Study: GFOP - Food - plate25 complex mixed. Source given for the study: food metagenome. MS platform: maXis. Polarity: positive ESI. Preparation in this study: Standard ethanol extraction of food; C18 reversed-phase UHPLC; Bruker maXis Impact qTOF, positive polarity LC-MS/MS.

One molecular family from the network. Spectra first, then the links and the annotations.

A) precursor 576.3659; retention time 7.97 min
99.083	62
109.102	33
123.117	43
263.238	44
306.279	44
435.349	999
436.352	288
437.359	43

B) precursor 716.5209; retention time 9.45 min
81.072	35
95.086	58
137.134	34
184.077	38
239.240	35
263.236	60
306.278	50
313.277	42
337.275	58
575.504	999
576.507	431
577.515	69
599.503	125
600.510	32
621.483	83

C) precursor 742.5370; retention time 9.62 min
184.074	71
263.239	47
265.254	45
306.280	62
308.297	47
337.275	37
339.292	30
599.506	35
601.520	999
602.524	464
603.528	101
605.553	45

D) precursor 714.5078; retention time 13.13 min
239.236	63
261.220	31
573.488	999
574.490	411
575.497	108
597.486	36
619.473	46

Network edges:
B = D +H2 (2.013)
B = A +C10H20 (140.155)
C = B +C2H2 (26.016)

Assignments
B: PE 34:2, C39H74NO8P, [M+H]+; phosphatidylethanolamine by its class-specific fragments.
D: PE 34:3, C39H72NO8P, [M+H]+; phosphatidylethanolamine by its class-specific fragments.
A: [M+H]+ of PE 24:2, C29H54NO8P (rule-based lipid annotation).
C: The ion is C41H77NO8P+. Class: Glycerophospholipids.
